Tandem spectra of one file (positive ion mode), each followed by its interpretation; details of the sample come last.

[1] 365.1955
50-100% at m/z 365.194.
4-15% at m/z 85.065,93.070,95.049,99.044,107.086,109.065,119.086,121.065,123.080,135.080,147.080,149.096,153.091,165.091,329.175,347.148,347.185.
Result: The ion is C20H29O6+. Observed at 5.9 min.
Assigned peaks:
- 85.065 C5H9O+
- 93.070 C7H9+
- 95.049 C6H7O+
- 99.044 C5H7O2+
- 107.086 C8H11+
- 109.065 C7H9O+
- 119.086 C9H11+
- 121.065 C8H9O+
- 147.080 C10H11O+
- 153.091 C9H13O2+
- 165.091 C10H13O2+
- 329.175 C20H25O4+
- 347.185 C20H27O5+
- 365.194 C20H29O6+ (precursor)

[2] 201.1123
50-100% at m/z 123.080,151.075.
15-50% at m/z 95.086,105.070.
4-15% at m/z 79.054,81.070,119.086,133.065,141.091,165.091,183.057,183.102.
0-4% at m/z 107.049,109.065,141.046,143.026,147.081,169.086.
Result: The ion is C10H17O4+. Observed at 5.8 min.
Assigned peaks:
- 79.054 C6H7+
- 81.070 C6H9+
- 95.086 C7H11+
- 105.070 C8H9+
- 119.086 C9H11+
- 133.065 C9H9O+
- 141.091 C8H13O2+
- 151.075 C9H11O2+
- 165.091 C10H13O2+
- 183.102 C10H15O3+

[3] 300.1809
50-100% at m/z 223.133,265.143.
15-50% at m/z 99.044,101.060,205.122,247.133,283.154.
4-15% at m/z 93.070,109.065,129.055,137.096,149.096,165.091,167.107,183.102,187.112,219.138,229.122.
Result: Ion C15H26NO5+, likely [M+NH4]+ of C15H22O5; structure open. Observed at 6.0 min.
Assigned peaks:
- 93.070 C7H9+
- 99.044 C5H7O2+
- 101.060 C5H9O2+
- 109.065 C7H9O+
- 129.055 C6H9O3+
- 137.096 C9H13O+
- 165.091 C10H13O2+
- 167.107 C10H15O2+
- 183.102 C10H15O3+
- 187.112 C13H15O+
- 205.122 C13H17O2+
- 219.138 C14H19O2+
- 223.133 C13H19O3+
- 229.122 C15H17O2+
- 247.133 C15H19O3+
- 265.143 C15H21O4+
- 283.154 C15H23O5+
Ranked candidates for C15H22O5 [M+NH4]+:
- 2,5,8,11,14-Pentadecanepentone, CC(=O)CCC(=O)CCC(=O)CCC(=O)CCC(C)=O 0.13
- other 0.87

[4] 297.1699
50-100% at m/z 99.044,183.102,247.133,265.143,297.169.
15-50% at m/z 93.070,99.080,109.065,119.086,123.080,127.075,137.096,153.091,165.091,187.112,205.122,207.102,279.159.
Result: The ion is C16H25O5+. Observed at 5.9 min.
Assigned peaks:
- 93.070 C7H9+
- 99.044 C5H7O2+
- 99.080 C6H11O+
- 109.065 C7H9O+
- 119.086 C9H11+
- 127.075 C7H11O2+
- 137.096 C9H13O+
- 153.091 C9H13O2+
- 165.091 C10H13O2+
- 183.102 C10H15O3+
- 187.112 C13H15O+
- 205.122 C13H17O2+
- 207.102 C12H15O3+
- 247.133 C15H19O3+
- 265.143 C15H21O4+
- 279.159 C16H23O4+
- 297.169 C16H25O5+ (precursor)

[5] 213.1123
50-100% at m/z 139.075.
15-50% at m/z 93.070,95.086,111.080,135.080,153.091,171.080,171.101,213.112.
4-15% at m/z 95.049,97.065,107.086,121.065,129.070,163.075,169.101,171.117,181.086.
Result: The ion is C11H17O4+. Observed at 5.9 min.
Assigned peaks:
- 93.070 C7H9+
- 95.049 C6H7O+
- 95.086 C7H11+
- 97.065 C6H9O+
- 107.086 C8H11+
- 111.080 C7H11O+
- 121.065 C8H9O+
- 129.070 C10H9+
- 139.075 C8H11O2+
- 153.091 C9H13O2+
- 163.075 C10H11O2+
- 171.101 C9H15O3+
- 181.086 C10H13O3+
- 213.112 C11H17O4+ (precursor)

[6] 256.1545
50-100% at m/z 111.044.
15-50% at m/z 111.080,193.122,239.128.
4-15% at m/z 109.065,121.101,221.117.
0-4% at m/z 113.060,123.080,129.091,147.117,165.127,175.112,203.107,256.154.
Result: The ion is C13H22NO4+. Observed at 6.0 min.
Assigned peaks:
- 109.065 C7H9O+
- 111.044 C6H7O2+
- 111.080 C7H11O+
- 193.122 C12H17O2+
- 221.117 C13H17O3+
- 239.128 C13H19O4+
- 256.154 C13H22NO4+ (precursor)

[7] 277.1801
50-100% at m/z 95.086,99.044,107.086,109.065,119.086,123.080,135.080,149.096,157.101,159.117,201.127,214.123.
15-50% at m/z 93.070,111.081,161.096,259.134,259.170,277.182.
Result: The ion is C17H25O3+. Observed at 5.7 min.
Assigned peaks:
- 93.070 C7H9+
- 95.086 C7H11+
- 99.044 C5H7O2+
- 107.086 C8H11+
- 109.065 C7H9O+
- 111.081 C7H11O+
- 119.086 C9H11+
- 157.101 C12H13+
- 159.117 C12H15+
- 161.096 C11H13O+
- 201.127 C14H17O+
- 259.170 C17H23O2+
- 277.182 C17H25O3+ (precursor)

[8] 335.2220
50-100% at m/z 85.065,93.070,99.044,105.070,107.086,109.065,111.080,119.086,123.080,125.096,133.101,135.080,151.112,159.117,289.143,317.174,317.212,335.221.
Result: The ion is C20H31O4+. Observed at 6.2 min.
Assigned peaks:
- 85.065 C5H9O+
- 93.070 C7H9+
- 99.044 C5H7O2+
- 105.070 C8H9+
- 107.086 C8H11+
- 109.065 C7H9O+
- 111.080 C7H11O+
- 119.086 C9H11+
- 125.096 C8H13O+
- 151.112 C10H15O+
- 159.117 C12H15+
- 317.212 C20H29O3+
- 335.221 C20H31O4+ (precursor)

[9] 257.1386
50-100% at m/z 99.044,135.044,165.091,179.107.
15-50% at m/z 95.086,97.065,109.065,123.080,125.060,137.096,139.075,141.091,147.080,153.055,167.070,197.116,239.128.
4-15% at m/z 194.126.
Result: The ion is C13H21O5+. Observed at 5.7 min.
Assigned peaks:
- 95.086 C7H11+
- 97.065 C6H9O+
- 99.044 C5H7O2+
- 109.065 C7H9O+
- 125.060 C7H9O2+
- 135.044 C8H7O2+
- 137.096 C9H13O+
- 139.075 C8H11O2+
- 141.091 C8H13O2+
- 147.080 C10H11O+
- 153.055 C8H9O3+
- 165.091 C10H13O2+
- 167.070 C9H11O3+
- 179.107 C11H15O2+
- 197.116 C11H17O3+
- 239.128 C13H19O4+

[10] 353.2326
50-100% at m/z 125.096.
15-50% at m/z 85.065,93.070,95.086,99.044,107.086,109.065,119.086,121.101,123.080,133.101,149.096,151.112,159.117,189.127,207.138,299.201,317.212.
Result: Ion C20H33O5+, likely [M+H]+ of C20H32O5; structure open. Observed at 5.9 min.
Assigned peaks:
- 85.065 C5H9O+
- 93.070 C7H9+
- 95.086 C7H11+
- 99.044 C5H7O2+
- 107.086 C8H11+
- 109.065 C7H9O+
- 119.086 C9H11+
- 125.096 C8H13O+
- 151.112 C10H15O+
- 159.117 C12H15+
- 189.127 C13H17O+
- 207.138 C13H19O2+
- 299.201 C20H27O2+
- 317.212 C20H29O3+

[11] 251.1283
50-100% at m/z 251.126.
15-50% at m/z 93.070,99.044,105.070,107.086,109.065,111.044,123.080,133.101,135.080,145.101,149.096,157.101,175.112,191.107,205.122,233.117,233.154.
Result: Unknown. Observed at 5.6 min.

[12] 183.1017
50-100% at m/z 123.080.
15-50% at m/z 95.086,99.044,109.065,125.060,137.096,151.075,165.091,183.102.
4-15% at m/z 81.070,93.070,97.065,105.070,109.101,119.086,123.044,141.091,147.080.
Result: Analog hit: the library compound | COc1ccc(OC)c(CCN)c1 | [M+H]+ | delta +0.9840 | +O -HN. (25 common, 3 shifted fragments) So [M+H]+ of C10H14O3. The formula is firmer than the structure. Observed at 5.8 min.
Assigned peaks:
- 81.070 C6H9+
- 93.070 C7H9+
- 95.086 C7H11+
- 97.065 C6H9O+
- 105.070 C8H9+
- 109.065 C7H9O+
- 109.101 C8H13+
- 119.086 C9H11+
- 123.044 C7H7O2+
- 125.060 C7H9O2+
- 137.096 C9H13O+
- 141.091 C8H13O2+
- 147.080 C10H11O+
- 151.075 C9H11O2+
- 165.091 C10H13O2+
- 183.102 C10H15O3+ (precursor)

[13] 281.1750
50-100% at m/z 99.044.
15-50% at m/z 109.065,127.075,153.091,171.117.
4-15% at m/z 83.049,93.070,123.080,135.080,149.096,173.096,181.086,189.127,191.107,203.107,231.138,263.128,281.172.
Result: Ion C16H25O4+, likely [M+H]+ of C16H24O4; structure open. Observed at 6.2 min.
Assigned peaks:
- 83.049 C5H7O+
- 93.070 C7H9+
- 99.044 C5H7O2+
- 109.065 C7H9O+
- 127.075 C7H11O2+
- 153.091 C9H13O2+
- 171.117 C13H15+
- 181.086 C10H13O3+
- 189.127 C13H17O+
- 191.107 C12H15O2+
- 203.107 C13H15O2+
- 231.138 C15H19O2+
- 281.172 C16H25O4+ (precursor)

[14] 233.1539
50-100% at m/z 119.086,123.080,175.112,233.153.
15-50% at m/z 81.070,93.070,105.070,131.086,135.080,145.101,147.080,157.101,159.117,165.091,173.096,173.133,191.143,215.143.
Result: The ion is C15H21O2+. Observed at 6.2 min.
Assigned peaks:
- 81.070 C6H9+
- 93.070 C7H9+
- 105.070 C8H9+
- 119.086 C9H11+
- 131.086 C10H11+
- 145.101 C11H13+
- 147.080 C10H11O+
- 157.101 C12H13+
- 159.117 C12H15+
- 165.091 C10H13O2+
- 173.096 C12H13O+
- 173.133 C13H17+
- 175.112 C12H15O+
- 191.143 C13H19O+
- 215.143 C15H19O+
- 233.153 C15H21O2+ (precursor)

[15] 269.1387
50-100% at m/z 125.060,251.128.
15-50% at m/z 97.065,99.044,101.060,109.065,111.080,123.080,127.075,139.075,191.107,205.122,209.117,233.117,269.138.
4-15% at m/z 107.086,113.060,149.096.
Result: The ion is C14H21O5+. Observed at 5.6 min.
Assigned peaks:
- 97.065 C6H9O+
- 99.044 C5H7O2+
- 101.060 C5H9O2+
- 107.086 C8H11+
- 109.065 C7H9O+
- 111.080 C7H11O+
- 113.060 C6H9O2+
- 125.060 C7H9O2+
- 127.075 C7H11O2+
- 139.075 C8H11O2+
- 191.107 C12H15O2+
- 205.122 C13H17O2+
- 209.117 C12H17O3+
- 233.117 C14H17O3+
- 251.128 C14H19O4+
- 269.138 C14H21O5+ (precursor)

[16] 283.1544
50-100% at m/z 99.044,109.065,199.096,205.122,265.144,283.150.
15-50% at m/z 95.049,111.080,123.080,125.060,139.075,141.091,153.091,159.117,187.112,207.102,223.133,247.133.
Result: Unknown. Observed at 5.6 min.

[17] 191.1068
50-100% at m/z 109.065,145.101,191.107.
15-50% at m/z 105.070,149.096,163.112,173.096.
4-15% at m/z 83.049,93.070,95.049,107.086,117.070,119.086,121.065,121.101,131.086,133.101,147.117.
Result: The ion is C12H15O2+. Observed at 5.7 min.
Assigned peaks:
- 83.049 C5H7O+
- 93.070 C7H9+
- 95.049 C6H7O+
- 105.070 C8H9+
- 107.086 C8H11+
- 109.065 C7H9O+
- 117.070 C9H9+
- 119.086 C9H11+
- 121.065 C8H9O+
- 131.086 C10H11+
- 145.101 C11H13+
- 147.117 C11H15+
- 163.112 C11H15O+
- 173.096 C12H13O+
- 191.107 C12H15O2+ (precursor)

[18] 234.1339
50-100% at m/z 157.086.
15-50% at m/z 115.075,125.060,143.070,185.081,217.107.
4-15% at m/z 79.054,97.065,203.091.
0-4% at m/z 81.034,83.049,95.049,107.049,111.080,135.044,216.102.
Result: The ion is C10H20NO5+. Observed at 5.8 min.
Assigned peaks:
- 79.054 C6H7+
- 97.065 C6H9O+
- 115.075 C6H11O2+
- 125.060 C7H9O2+
- 143.070 C7H11O3+
- 157.086 C8H13O3+
- 185.081 C9H13O4+
- 203.091 C9H15O5+
- 217.107 C10H17O5+

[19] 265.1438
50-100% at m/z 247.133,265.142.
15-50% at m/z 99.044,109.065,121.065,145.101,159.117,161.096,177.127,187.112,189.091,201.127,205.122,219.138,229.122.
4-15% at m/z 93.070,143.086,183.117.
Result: Unknown. Observed at 6.0 min.

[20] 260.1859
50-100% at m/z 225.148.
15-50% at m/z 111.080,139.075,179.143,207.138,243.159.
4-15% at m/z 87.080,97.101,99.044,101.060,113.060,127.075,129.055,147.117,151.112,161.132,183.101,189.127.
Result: Ion C13H26NO4+, likely [M+NH4]+ of C13H22O4; structure open. Observed at 5.9 min.
Assigned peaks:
- 87.080 C5H11O+
- 97.101 C7H13+
- 99.044 C5H7O2+
- 101.060 C5H9O2+
- 111.080 C7H11O+
- 113.060 C6H9O2+
- 127.075 C7H11O2+
- 129.055 C6H9O3+
- 139.075 C8H11O2+
- 147.117 C11H15+
- 151.112 C10H15O+
- 161.132 C12H17+
- 179.143 C12H19O+
- 183.101 C10H15O3+
- 189.127 C13H17O+
- 207.138 C13H19O2+
- 225.148 C13H21O3+
- 243.159 C13H23O4+

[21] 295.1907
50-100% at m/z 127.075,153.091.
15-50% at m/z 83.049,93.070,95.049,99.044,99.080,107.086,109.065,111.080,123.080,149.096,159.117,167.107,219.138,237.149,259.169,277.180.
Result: Ion C17H27O4+, likely [M+H]+ of C17H26O4; structure open. Observed at 6.1 min.
Assigned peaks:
- 83.049 C5H7O+
- 93.070 C7H9+
- 95.049 C6H7O+
- 99.044 C5H7O2+
- 99.080 C6H11O+
- 107.086 C8H11+
- 109.065 C7H9O+
- 111.080 C7H11O+
- 127.075 C7H11O2+
- 153.091 C9H13O2+
- 159.117 C12H15+
- 167.107 C10H15O2+
- 219.138 C14H19O2+
- 237.149 C14H21O3+
- 259.169 C17H23O2+
- 277.180 C17H25O3+

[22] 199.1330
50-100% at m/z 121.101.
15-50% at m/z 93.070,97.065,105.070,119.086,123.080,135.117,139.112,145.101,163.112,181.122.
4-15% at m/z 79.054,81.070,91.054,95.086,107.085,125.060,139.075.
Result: Ion C11H19O3+, likely [M+H]+ of C11H18O3; structure open. Observed at 6.1 min.
Assigned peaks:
- 79.054 C6H7+
- 81.070 C6H9+
- 91.054 C7H7+
- 93.070 C7H9+
- 95.086 C7H11+
- 97.065 C6H9O+
- 105.070 C8H9+
- 107.085 C8H11+
- 119.086 C9H11+
- 125.060 C7H9O2+
- 135.117 C10H15+
- 139.075 C8H11O2+
- 139.112 C9H15O+
- 145.101 C11H13+
- 163.112 C11H15O+
- 181.122 C11H17O2+

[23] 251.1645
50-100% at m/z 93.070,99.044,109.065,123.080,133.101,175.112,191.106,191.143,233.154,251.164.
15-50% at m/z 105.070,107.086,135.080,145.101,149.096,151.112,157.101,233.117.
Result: The ion is C15H23O3+. Observed at 6.0 min.
Assigned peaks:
- 93.070 C7H9+
- 99.044 C5H7O2+
- 105.070 C8H9+
- 107.086 C8H11+
- 109.065 C7H9O+
- 145.101 C11H13+
- 151.112 C10H15O+
- 157.101 C12H13+
- 175.112 C12H15O+
- 191.106 C12H15O2+
- 191.143 C13H19O+
- 233.154 C15H21O2+
- 251.164 C15H23O3+ (precursor)

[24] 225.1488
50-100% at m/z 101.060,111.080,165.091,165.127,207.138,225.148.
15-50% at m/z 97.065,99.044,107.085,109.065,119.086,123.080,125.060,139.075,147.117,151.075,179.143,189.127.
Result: The ion is C13H21O3+. Observed at 5.8 min.
Assigned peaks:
- 97.065 C6H9O+
- 99.044 C5H7O2+
- 101.060 C5H9O2+
- 107.085 C8H11+
- 109.065 C7H9O+
- 111.080 C7H11O+
- 119.086 C9H11+
- 125.060 C7H9O2+
- 139.075 C8H11O2+
- 147.117 C11H15+
- 151.075 C9H11O2+
- 165.091 C10H13O2+
- 165.127 C11H17O+
- 179.143 C12H19O+
- 189.127 C13H17O+
- 207.138 C13H19O2+
- 225.148 C13H21O3+ (precursor)

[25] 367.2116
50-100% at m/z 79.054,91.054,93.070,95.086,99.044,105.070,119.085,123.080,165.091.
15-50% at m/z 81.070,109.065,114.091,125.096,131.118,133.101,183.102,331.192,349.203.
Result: The ion is C20H31O6+. Observed at 5.9 min.
Assigned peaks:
- 79.054 C6H7+
- 81.070 C6H9+
- 91.054 C7H7+
- 93.070 C7H9+
- 95.086 C7H11+
- 99.044 C5H7O2+
- 105.070 C8H9+
- 109.065 C7H9O+
- 119.085 C9H11+
- 125.096 C8H13O+
- 165.091 C10H13O2+
- 183.102 C10H15O3+

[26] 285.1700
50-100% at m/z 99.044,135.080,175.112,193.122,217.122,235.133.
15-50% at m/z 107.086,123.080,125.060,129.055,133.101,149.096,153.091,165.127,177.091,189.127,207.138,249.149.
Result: The ion is C15H25O5+. Observed at 5.5 min.
Assigned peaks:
- 99.044 C5H7O2+
- 107.086 C8H11+
- 125.060 C7H9O2+
- 129.055 C6H9O3+
- 153.091 C9H13O2+
- 165.127 C11H17O+
- 175.112 C12H15O+
- 189.127 C13H17O+
- 193.122 C12H17O2+
- 207.138 C13H19O2+
- 217.122 C14H17O2+
- 235.133 C14H19O3+
- 249.149 C15H21O3+

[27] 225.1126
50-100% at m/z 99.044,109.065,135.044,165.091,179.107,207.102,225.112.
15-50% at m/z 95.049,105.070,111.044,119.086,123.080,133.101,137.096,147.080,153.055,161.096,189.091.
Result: The ion is C12H17O4+. Observed at 5.6 min.
Assigned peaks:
- 95.049 C6H7O+
- 99.044 C5H7O2+
- 105.070 C8H9+
- 109.065 C7H9O+
- 111.044 C6H7O2+
- 119.086 C9H11+
- 135.044 C8H7O2+
- 137.096 C9H13O+
- 147.080 C10H11O+
- 153.055 C8H9O3+
- 161.096 C11H13O+
- 165.091 C10H13O2+
- 179.107 C11H15O2+
- 189.091 C12H13O2+
- 207.102 C12H15O3+
- 225.112 C12H17O4+ (precursor)

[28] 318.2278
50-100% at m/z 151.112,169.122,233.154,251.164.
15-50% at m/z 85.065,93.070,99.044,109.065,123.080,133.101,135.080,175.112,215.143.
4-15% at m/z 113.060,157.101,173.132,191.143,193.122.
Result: Ion C16H32NO5+, likely [M+NH4]+ of C16H28O5; structure open. Observed at 6.2 min.
Assigned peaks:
- 85.065 C5H9O+
- 93.070 C7H9+
- 99.044 C5H7O2+
- 109.065 C7H9O+
- 113.060 C6H9O2+
- 151.112 C10H15O+
- 157.101 C12H13+
- 169.122 C10H17O2+
- 173.132 C13H17+
- 191.143 C13H19O+
- 215.143 C15H19O+
- 233.154 C15H21O2+
- 251.164 C15H23O3+

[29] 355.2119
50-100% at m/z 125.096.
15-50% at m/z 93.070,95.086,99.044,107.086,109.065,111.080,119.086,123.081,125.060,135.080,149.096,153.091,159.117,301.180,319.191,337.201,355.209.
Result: The ion is C19H31O6+. Observed at 6.0 min.
Assigned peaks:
- 93.070 C7H9+
- 95.086 C7H11+
- 99.044 C5H7O2+
- 107.086 C8H11+
- 109.065 C7H9O+
- 111.080 C7H11O+
- 119.086 C9H11+
- 125.060 C7H9O2+
- 125.096 C8H13O+
- 153.091 C9H13O2+
- 159.117 C12H15+
- 301.180 C19H25O3+
- 319.191 C19H27O4+
- 337.201 C19H29O5+
- 355.209 C19H31O6+ (precursor)

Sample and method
Source given for the study: environmental samples
Instrument: Q Exactive
Preparation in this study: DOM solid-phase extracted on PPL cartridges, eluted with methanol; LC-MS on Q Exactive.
Run details: extract: PPL solid-phase extraction, methanol; setting: water depth 2 m; material: seawater dissolved organic matter (PPL extract)
Title: DOM - Patagonia Fjord
Accession: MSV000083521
